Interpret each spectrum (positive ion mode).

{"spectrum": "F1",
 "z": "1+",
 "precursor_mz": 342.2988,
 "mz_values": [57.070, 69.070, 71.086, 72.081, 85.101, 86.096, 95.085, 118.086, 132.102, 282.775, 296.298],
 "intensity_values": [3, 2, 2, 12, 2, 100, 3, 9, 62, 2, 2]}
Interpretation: [M+H]+, C20H39NO3, CCCCCCCCCCCCCC(=O)NC(CC(C)C)C(=O)O, Leu-C14:0 [level 2] Chain isomers are possible. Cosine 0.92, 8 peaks. It comes off at 493 s.
Annotated peaks: 57.070 = C4H9+; 69.070 = C5H9+; 71.086 = C5H11+; 85.101 = C6H13+; 86.096 = C5H12N+; 95.085 = C7H11+; 132.102 = C6H14NO2+

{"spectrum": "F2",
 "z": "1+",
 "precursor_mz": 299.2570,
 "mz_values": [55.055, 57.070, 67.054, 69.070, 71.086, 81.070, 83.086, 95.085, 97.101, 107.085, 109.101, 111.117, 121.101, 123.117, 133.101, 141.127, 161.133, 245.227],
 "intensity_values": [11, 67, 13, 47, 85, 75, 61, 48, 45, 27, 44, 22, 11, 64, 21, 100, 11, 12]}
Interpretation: Ion C18H35O3+, likely [M+H]+ of C18H34O3; structure open. Likely class: Fatty Acyls. It comes off at 475 s.
Structure candidates for C18H34O3 [M+H]+, most likely first: 9-Oxooctadecanoic acid, CCCCCCCCCC(=O)CCCCCCCC(=O)O 0.46; 10-Oxooctadecanoic acid, CCCCCCCCC(=O)CCCCCCCCC(=O)O 0.05; FA 18:1+1O, CCCCCCCCC1OC1CCCCCCCC(=O)O 0.04; none of these 0.45
Annotated peaks: 55.055 = C4H7+; 57.070 = C4H9+; 67.054 = C5H7+; 69.070 = C5H9+; 71.086 = C5H11+; 81.070 = C6H9+; 83.086 = C6H11+; 95.085 = C7H11+; 97.101 = C7H13+; 107.085 = C8H11+; 109.101 = C8H13+; 111.117 = C8H15+; 121.101 = C9H13+; 123.117 = C9H15+; 133.101 = C10H13+; 141.127 = C9H17O+; 161.133 = C12H17+; 245.227 = C18H29+ (loss of 3 H2O)

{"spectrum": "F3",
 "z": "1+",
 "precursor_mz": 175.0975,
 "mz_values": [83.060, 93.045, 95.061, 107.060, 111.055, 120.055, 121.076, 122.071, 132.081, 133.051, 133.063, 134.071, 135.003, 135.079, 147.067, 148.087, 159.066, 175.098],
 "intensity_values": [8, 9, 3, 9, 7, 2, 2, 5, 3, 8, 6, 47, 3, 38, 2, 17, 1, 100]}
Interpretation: The ion is C9H11N4+. It comes off at 504 s.
Annotated peaks: 83.060 = C4H7N2+ (loss of C5H4N2); 93.045 = C5H5N2+ (loss of C4H6N2); 95.061 = C5H7N2+ (loss of C4H4N2); 107.060 = C6H7N2+ (loss of C3H4N2); 122.071 = C6H8N3+ (loss of C3H3N); 133.051 = C6H5N4+ (loss of C3H6); 133.063 = C7H7N3+•; 134.071 = C7H8N3+ (loss of C2H3N); 135.079 = C7H9N3+•; 147.067 = C7H7N4+ (loss of C2H4); 148.087 = C8H10N3+ (loss of HCN); 175.098 = C9H11N4+ (precursor)

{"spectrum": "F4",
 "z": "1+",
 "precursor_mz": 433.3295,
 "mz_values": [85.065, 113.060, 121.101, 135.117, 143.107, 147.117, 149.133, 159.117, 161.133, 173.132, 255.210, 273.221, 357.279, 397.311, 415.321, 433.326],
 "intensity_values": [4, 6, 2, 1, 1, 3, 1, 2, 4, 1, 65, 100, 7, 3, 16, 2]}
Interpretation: The ion is C27H45O4+. It comes off at 463 s.
Annotated peaks: 113.060 = C6H9O2+; 255.210 = C19H27+; 273.221 = C19H29O+; 357.279 = C24H37O2+ (loss of C3H8O2); 415.321 = C27H43O3+ (loss of H2O); 433.326 = C27H45O4+ (precursor)

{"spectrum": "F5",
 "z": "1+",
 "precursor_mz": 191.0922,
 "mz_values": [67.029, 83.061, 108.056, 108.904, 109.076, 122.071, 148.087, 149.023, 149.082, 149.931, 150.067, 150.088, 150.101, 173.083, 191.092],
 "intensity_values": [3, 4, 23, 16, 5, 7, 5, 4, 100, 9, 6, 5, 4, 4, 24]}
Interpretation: The ion is C9H11N4O+. It comes off at 506 s.
Annotated peaks: 83.061 = C4H7N2+; 108.056 = C5H6N3+ (loss of C4H5NO); 109.076 = C6H9N2+ (loss of C3H2N2O); 122.071 = C6H8N3+ (loss of C3H3NO); 148.087 = C8H10N3+ (loss of HNCO); 149.082 = C7H9N4+ (loss of C2H2O); 150.067 = C7H8N3O+ (loss of C2H3N); 173.083 = C9H9N4+ (loss of H2O); 191.092 = C9H11N4O+ (precursor)

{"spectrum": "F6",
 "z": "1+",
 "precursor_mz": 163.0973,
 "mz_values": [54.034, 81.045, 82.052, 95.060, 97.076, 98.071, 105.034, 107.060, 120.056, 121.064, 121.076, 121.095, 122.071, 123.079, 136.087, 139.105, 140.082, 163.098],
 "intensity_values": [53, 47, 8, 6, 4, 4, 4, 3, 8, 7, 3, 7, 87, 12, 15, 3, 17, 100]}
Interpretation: The ion is C8H11N4+. It comes off at 508 s.
Annotated peaks: 54.034 = C3H4N+; 81.045 = C4H5N2+ (loss of C4H6N2); 95.060 = C5H7N2+ (loss of C3H4N2); 97.076 = C5H9N2+ (loss of C3H2N2); 98.071 = C4H8N3+ (loss of C4H3N); 120.056 = C6H6N3+ (loss of C2H5N); 122.071 = C6H8N3+ (loss of C2H3N); 123.079 = C6H9N3+•; 136.087 = C7H10N3+ (loss of HCN); 163.098 = C8H11N4+ (precursor)

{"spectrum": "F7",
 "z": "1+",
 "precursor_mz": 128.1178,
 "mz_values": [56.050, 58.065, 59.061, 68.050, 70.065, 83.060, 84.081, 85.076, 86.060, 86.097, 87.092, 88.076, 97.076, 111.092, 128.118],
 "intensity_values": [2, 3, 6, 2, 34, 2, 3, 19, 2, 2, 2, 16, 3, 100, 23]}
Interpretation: The ion is C6H14N3+. It comes off at 509 s.
Structure candidates for C6H13N3 [M+H]+, most likely first: 2-(2-methyl-4,5-dihydroimidazol-1-yl)ethanamine, CC1=NCCN1CCN 0.23; (2-methyl-1,4,5,6-tetrahydropyrimidin-6-yl)methanamine, CC1=NCCC(CN)N1 0.12; none of these 0.65
Annotated peaks: 59.061 = C2H7N2+ (loss of C4H7N); 70.065 = C4H8N+ (loss of C2H6N2); 85.076 = C4H9N2+ (loss of C2H5N); 111.092 = C6H11N2+ (loss of NH3); 128.118 = C6H14N3+ (precursor)

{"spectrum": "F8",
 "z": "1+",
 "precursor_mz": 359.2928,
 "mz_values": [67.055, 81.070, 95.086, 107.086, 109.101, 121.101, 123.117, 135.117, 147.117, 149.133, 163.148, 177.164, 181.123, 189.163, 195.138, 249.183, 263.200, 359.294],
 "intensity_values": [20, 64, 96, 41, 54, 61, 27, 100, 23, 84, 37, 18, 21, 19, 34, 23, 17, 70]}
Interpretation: Neutral formula C24H40O3 ([M+H-H2O]+); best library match Lithocholic acid, SMILES CC(CCC(=O)O)C1CCC2C3CCC4CC(O)CCC4(C)C3CCC12C. It comes off at 465 s.
Annotated peaks: 67.055 = C5H7+; 81.070 = C6H9+; 95.086 = C7H11+; 107.086 = C8H11+; 109.101 = C8H13+; 121.101 = C9H13+; 123.117 = C9H15+; 135.117 = C10H15+; 147.117 = C11H15+; 149.133 = C11H17+; 163.148 = C12H19+; 177.164 = C13H21+; 181.123 = C11H17O2+; 189.163 = C14H21+; 195.138 = C12H19O2+; 263.200 = C17H27O2+ (loss of C7H12); 359.294 = C24H39O2+ (precursor)

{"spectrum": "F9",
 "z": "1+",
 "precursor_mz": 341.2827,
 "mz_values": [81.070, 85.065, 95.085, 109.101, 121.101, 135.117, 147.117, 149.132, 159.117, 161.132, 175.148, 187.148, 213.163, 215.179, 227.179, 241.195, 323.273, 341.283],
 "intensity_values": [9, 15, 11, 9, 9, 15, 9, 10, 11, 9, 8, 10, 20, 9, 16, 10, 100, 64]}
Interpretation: The ion is C24H37O+. Likely class: Steroids and steroid derivatives. It comes off at 459 s.
Annotated peaks: 81.070 = C6H9+; 85.065 = C5H9O+; 95.085 = C7H11+; 109.101 = C8H13+; 121.101 = C9H13+; 135.117 = C10H15+; 147.117 = C11H15+; 149.132 = C11H17+; 159.117 = C12H15+; 161.132 = C12H17+; 175.148 = C13H19+; 187.148 = C14H19+; 213.163 = C16H21+; 215.179 = C16H23+; 227.179 = C17H23+; 241.195 = C18H25+; 323.273 = C24H35+ (loss of H2O); 341.283 = C24H37O+ (precursor)

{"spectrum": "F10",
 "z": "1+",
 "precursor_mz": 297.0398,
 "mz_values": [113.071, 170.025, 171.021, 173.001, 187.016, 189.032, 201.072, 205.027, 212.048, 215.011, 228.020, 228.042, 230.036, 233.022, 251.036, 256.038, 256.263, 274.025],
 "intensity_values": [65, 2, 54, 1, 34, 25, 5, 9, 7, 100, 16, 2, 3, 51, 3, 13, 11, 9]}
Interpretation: Unassigned. It comes off at 491 s.

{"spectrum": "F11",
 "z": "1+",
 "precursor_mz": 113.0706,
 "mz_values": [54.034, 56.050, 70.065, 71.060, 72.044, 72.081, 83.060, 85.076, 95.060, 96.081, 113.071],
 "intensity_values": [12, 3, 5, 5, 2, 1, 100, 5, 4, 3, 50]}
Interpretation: The ion is C5H9N2O+. It comes off at 509 s.
Annotated peaks: 54.034 = C3H4N+ (loss of C2H5NO); 70.065 = C4H8N+ (loss of HNCO); 71.060 = C3H7N2+ (loss of C2H2O); 83.060 = C4H7N2+ (loss of CH2O); 85.076 = C4H9N2+ (loss of CO); 95.060 = C5H7N2+ (loss of H2O); 113.071 = C5H9N2O+ (precursor)

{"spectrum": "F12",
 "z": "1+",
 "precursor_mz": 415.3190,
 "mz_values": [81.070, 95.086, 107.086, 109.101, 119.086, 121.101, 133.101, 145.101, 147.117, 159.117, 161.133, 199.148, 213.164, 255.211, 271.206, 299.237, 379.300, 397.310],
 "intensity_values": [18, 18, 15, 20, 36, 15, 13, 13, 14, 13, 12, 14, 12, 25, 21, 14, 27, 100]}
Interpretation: The ion is C27H43O3+. Likely class: Steroids and steroid derivatives. It comes off at 458 s.
Structure candidates for C27H42O3 [M+H]+, most likely first: delta7-Dafachronic acid, CC(CCCC(C)C1CCC2C3=CCC4CC(=O)CCC4(C)C3CCC21C)C(=O)O 0.10; CC1CCC(C(C)C2CCC3C4CCC5CC(=O)CCC5(C)C4CCC23C)OC1=O 0.03; none of these 0.87
Annotated peaks: 81.070 = C6H9+; 95.086 = C7H11+; 107.086 = C8H11+; 109.101 = C8H13+; 119.086 = C9H11+; 121.101 = C9H13+; 133.101 = C10H13+; 145.101 = C11H13+; 147.117 = C11H15+; 159.117 = C12H15+; 161.133 = C12H17+; 199.148 = C15H19+; 213.164 = C16H21+; 255.211 = C19H27+; 271.206 = C19H27O+; 299.237 = C21H31O+; 379.300 = C27H39O+ (loss of 2 H2O); 397.310 = C27H41O2+ (loss of H2O)

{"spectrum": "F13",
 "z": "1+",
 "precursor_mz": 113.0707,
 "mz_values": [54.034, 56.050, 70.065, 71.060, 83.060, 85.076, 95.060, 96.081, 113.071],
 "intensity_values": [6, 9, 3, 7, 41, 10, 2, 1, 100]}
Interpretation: The ion is C5H9N2O+. It comes off at 491 s.
Annotated peaks: 54.034 = C3H4N+ (loss of C2H5NO); 56.050 = C3H6N+ (loss of C2H3NO); 70.065 = C4H8N+ (loss of HNCO); 71.060 = C3H7N2+ (loss of C2H2O); 83.060 = C4H7N2+ (loss of CH2O); 85.076 = C4H9N2+ (loss of CO); 95.060 = C5H7N2+ (loss of H2O); 113.071 = C5H9N2O+ (precursor)

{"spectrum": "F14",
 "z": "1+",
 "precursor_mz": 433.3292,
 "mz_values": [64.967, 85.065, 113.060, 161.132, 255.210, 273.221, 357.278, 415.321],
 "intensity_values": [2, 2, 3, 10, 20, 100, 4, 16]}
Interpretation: The ion is C27H45O4+. It comes off at 471 s.
Annotated peaks: 161.132 = C12H17+; 255.210 = C19H27+; 273.221 = C19H29O+; 415.321 = C27H43O3+ (loss of H2O)

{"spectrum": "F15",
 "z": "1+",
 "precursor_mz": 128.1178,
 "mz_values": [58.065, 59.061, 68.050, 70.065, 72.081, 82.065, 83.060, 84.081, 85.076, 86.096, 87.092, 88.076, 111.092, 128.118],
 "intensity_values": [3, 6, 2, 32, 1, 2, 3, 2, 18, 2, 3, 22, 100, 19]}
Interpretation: The ion is C6H14N3+. It comes off at 502 s.
Structure candidates for C6H13N3 [M+H]+, most likely first: 2-(2-methyl-4,5-dihydroimidazol-1-yl)ethanamine, CC1=NCCN1CCN 0.10; none of these 0.90
Annotated peaks: 59.061 = C2H7N2+ (loss of C4H7N); 70.065 = C4H8N+ (loss of C2H6N2); 85.076 = C4H9N2+ (loss of C2H5N); 111.092 = C6H11N2+ (loss of NH3); 128.118 = C6H14N3+ (precursor)

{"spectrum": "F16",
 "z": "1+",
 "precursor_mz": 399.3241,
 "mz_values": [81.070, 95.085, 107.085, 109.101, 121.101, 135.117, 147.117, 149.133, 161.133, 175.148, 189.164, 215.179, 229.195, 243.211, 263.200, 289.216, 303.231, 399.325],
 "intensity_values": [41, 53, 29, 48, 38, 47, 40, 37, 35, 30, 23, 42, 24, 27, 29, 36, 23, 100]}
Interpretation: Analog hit: ChenoDeoxyCholic acid | CC(CCC(=O)O)C1CCC2C3C(O)CC4CC(O)CCC4(C)C3CCC12C | [M+H-2H2O]+ | delta +42.0470 | +C3H6. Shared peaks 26, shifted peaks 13. That gives C27H43O2+. It comes off at 472 s.
Annotated peaks: 81.070 = C6H9+; 95.085 = C7H11+; 107.085 = C8H11+; 109.101 = C8H13+; 121.101 = C9H13+; 135.117 = C10H15+; 147.117 = C11H15+; 149.133 = C11H17+; 161.133 = C12H17+; 175.148 = C13H19+; 189.164 = C14H21+; 215.179 = C16H23+; 229.195 = C17H25+; 243.211 = C18H27+; 263.200 = C17H27O2+; 289.216 = C19H29O2+; 303.231 = C20H31O2+ (loss of C7H12); 399.325 = C27H43O2+ (precursor)

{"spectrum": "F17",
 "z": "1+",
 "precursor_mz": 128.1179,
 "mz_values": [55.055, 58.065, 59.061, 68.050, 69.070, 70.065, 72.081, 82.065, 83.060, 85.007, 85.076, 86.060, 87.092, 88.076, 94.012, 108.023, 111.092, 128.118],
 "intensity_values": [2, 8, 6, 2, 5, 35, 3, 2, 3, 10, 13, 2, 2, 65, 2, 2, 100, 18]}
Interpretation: The ion is C6H14N3+. It comes off at 487 s.
Structure candidates for C6H13N3 [M+H]+, most likely first: 2-(2-methyl-4,5-dihydroimidazol-1-yl)ethanamine, CC1=NCCN1CCN 0.23; (2-methyl-1,4,5,6-tetrahydropyrimidin-6-yl)methanamine, CC1=NCCC(CN)N1 0.12; none of these 0.65
Annotated peaks: 58.065 = C3H8N+ (loss of C3H6N2); 59.061 = C2H7N2+ (loss of C4H7N); 69.070 = C5H9+ (loss of CH5N3); 70.065 = C4H8N+ (loss of C2H6N2); 85.076 = C4H9N2+ (loss of C2H5N); 111.092 = C6H11N2+ (loss of NH3); 128.118 = C6H14N3+ (precursor)

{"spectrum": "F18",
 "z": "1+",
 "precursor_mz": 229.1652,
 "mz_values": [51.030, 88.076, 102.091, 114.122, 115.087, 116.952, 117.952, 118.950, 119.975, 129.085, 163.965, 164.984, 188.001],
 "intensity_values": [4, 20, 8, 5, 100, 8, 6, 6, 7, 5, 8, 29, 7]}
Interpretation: The ion is C10H21N4O2+. It comes off at 457 s.
Annotated peaks: 88.076 = C4H10NO+; 102.091 = C5H12NO+; 115.087 = C5H11N2O+

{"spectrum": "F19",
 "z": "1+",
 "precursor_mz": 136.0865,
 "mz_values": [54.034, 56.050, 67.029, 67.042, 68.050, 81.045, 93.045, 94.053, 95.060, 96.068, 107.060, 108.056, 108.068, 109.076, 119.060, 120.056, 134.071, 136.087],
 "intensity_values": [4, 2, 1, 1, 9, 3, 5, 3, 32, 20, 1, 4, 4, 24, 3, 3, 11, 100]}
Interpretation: The ion is C7H10N3+. It comes off at 508 s.
Annotated peaks: 54.034 = C3H4N+ (loss of C4H6N2); 56.050 = C3H6N+ (loss of C4H4N2); 67.029 = C3H3N2+ (loss of C4H7N); 68.050 = C4H6N+ (loss of C3H4N2); 81.045 = C4H5N2+ (loss of C3H5N); 93.045 = C5H5N2+ (loss of C2H5N); 95.060 = C5H7N2+ (loss of C2H3N); 107.060 = C6H7N2+ (loss of CH3N); 108.056 = C5H6N3+ (loss of C2H4); 108.068 = C6H8N2+•; 109.076 = C6H9N2+ (loss of HCN); 119.060 = C7H7N2+ (loss of NH3); 120.056 = C6H6N3+ (loss of CH4); 136.087 = C7H10N3+ (precursor)

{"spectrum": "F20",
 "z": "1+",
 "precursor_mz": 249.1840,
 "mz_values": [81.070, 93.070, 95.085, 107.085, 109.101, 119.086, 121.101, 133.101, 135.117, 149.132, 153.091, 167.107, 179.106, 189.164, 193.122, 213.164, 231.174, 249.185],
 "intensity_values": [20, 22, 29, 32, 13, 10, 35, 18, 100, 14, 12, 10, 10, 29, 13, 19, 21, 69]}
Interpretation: The ion is C16H25O2+. It comes off at 460 s.
Annotated peaks: 81.070 = C6H9+; 93.070 = C7H9+; 95.085 = C7H11+; 107.085 = C8H11+; 109.101 = C8H13+; 119.086 = C9H11+; 121.101 = C9H13+; 133.101 = C10H13+; 135.117 = C10H15+; 149.132 = C11H17+; 153.091 = C9H13O2+ (loss of C7H12); 167.107 = C10H15O2+ (loss of C6H10); 179.106 = C11H15O2+ (loss of C5H10); 189.164 = C14H21+ (loss of C2H4O2); 193.122 = C12H17O2+ (loss of C4H8); 213.164 = C16H21+ (loss of 2 H2O); 231.174 = C16H23O+ (loss of H2O); 249.185 = C16H25O2+ (precursor)

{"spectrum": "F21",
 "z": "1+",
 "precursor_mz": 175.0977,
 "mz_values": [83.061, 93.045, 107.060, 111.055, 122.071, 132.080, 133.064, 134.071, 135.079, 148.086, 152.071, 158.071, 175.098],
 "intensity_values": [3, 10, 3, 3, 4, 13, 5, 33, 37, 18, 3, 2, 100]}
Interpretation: The ion is C9H11N4+. It comes off at 497 s.
Annotated peaks: 83.061 = C4H7N2+ (loss of C5H4N2); 93.045 = C5H5N2+ (loss of C4H6N2); 107.060 = C6H7N2+ (loss of C3H4N2); 122.071 = C6H8N3+ (loss of C3H3N); 133.064 = C7H7N3+•; 134.071 = C7H8N3+ (loss of C2H3N); 135.079 = C7H9N3+•; 148.086 = C8H10N3+ (loss of HCN); 158.071 = C9H8N3+ (loss of NH3); 175.098 = C9H11N4+ (precursor)

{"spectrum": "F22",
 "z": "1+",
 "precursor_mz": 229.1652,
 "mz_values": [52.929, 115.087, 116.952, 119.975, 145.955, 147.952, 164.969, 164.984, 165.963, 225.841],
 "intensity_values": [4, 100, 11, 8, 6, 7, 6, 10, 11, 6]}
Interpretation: The ion is C10H21N4O2+. It comes off at 469 s.
Annotated peaks: 115.087 = C5H11N2O+

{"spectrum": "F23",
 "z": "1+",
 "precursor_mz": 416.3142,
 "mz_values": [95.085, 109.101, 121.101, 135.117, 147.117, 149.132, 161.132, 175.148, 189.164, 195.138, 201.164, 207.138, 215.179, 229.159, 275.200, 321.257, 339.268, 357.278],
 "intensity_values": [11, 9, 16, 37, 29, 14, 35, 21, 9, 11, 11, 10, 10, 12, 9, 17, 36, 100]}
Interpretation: The ion is C26H42NO3+. Likely class: Steroids and steroid derivatives. It comes off at 468 s.
Annotated peaks: 95.085 = C7H11+; 109.101 = C8H13+; 121.101 = C9H13+; 135.117 = C10H15+; 147.117 = C11H15+; 149.132 = C11H17+; 161.132 = C12H17+; 175.148 = C13H19+; 189.164 = C14H21+; 195.138 = C12H19O2+; 201.164 = C15H21+; 207.138 = C13H19O2+; 215.179 = C16H23+; 229.159 = C16H21O+; 275.200 = C18H27O2+; 321.257 = C24H33+ (loss of C2H9NO3); 339.268 = C24H35O+ (loss of C2H7NO2); 357.278 = C24H37O2+ (loss of C2H5NO)

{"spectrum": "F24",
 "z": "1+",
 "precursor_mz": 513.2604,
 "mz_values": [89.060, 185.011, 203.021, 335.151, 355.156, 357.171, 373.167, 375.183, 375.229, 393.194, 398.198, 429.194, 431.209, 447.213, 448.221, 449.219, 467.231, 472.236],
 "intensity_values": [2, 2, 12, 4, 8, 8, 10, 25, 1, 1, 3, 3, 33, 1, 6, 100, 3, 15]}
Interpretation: Unassigned. It comes off at 467 s.

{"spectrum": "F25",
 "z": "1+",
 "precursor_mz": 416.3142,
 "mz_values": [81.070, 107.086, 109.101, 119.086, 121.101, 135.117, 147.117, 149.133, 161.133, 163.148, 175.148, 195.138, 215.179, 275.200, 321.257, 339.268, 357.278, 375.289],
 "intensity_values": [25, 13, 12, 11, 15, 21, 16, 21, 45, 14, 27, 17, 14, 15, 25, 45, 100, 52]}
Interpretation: The ion is C26H42NO3+. Likely class: Steroids and steroid derivatives. It comes off at 462 s.
Annotated peaks: 81.070 = C6H9+; 107.086 = C8H11+; 109.101 = C8H13+; 119.086 = C9H11+; 121.101 = C9H13+; 135.117 = C10H15+; 147.117 = C11H15+; 149.133 = C11H17+; 161.133 = C12H17+; 163.148 = C12H19+; 175.148 = C13H19+; 195.138 = C12H19O2+; 215.179 = C16H23+; 275.200 = C18H27O2+; 321.257 = C24H33+ (loss of C2H9NO3); 339.268 = C24H35O+ (loss of C2H7NO2); 357.278 = C24H37O2+ (loss of C2H5NO); 375.289 = C24H39O3+ (loss of C2H3N)

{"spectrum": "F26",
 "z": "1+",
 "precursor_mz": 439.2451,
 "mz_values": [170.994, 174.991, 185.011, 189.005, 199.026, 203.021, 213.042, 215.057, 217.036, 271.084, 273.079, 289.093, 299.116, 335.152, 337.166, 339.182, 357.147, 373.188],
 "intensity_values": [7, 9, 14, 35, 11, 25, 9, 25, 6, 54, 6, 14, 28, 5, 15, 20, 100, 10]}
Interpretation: No confident match or formula. It comes off at 465 s.

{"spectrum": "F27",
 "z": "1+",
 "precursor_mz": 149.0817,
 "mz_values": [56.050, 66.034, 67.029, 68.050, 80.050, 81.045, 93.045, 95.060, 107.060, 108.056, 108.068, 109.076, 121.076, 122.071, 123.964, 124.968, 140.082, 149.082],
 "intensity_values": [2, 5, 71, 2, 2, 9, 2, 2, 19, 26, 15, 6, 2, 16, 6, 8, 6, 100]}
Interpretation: The ion is C7H9N4+. It comes off at 505 s.
Annotated peaks: 66.034 = C4H4N+ (loss of C3H5N3); 67.029 = C3H3N2+ (loss of C4H6N2); 81.045 = C4H5N2+ (loss of C3H4N2); 107.060 = C6H7N2+ (loss of CH2N2); 108.056 = C5H6N3+ (loss of C2H3N); 108.068 = C6H8N2+•; 109.076 = C6H9N2+ (loss of CN2); 122.071 = C6H8N3+ (loss of HCN); 149.082 = C7H9N4+ (precursor)

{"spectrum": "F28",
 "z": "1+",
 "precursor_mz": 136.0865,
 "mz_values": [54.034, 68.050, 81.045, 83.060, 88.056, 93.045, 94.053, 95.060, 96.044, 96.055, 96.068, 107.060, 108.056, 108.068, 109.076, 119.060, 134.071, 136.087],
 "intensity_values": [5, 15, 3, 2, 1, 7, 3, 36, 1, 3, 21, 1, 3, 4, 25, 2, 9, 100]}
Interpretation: The ion is C7H10N3+. It comes off at 502 s.
Annotated peaks: 54.034 = C3H4N+ (loss of C4H6N2); 68.050 = C4H6N+ (loss of C3H4N2); 81.045 = C4H5N2+ (loss of C3H5N); 83.060 = C4H7N2+ (loss of C3H3N); 93.045 = C5H5N2+ (loss of C2H5N); 95.060 = C5H7N2+ (loss of C2H3N); 96.055 = C4H6N3+ (loss of C3H4); 108.056 = C5H6N3+ (loss of C2H4); 109.076 = C6H9N2+ (loss of HCN); 119.060 = C7H7N2+ (loss of NH3); 136.087 = C7H10N3+ (precursor)

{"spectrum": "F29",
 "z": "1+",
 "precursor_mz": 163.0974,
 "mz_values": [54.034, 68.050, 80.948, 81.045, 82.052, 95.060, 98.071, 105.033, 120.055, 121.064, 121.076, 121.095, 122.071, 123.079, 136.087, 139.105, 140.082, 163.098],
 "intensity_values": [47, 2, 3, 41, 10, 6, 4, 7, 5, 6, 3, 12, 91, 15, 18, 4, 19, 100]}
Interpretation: The ion is C8H11N4+. It comes off at 502 s.
Annotated peaks: 54.034 = C3H4N+; 81.045 = C4H5N2+ (loss of C4H6N2); 95.060 = C5H7N2+ (loss of C3H4N2); 98.071 = C4H8N3+ (loss of C4H3N); 120.055 = C6H6N3+ (loss of C2H5N); 122.071 = C6H8N3+ (loss of C2H3N); 123.079 = C6H9N3+•; 136.087 = C7H10N3+ (loss of HCN); 163.098 = C8H11N4+ (precursor)

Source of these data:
Sample origin: Hyaena hyaena
Acquired on: Q Exactive
Method: LC-MS/MS, Q Exactive, DDA
Material: feces
Extract: 50% methanol
Dataset: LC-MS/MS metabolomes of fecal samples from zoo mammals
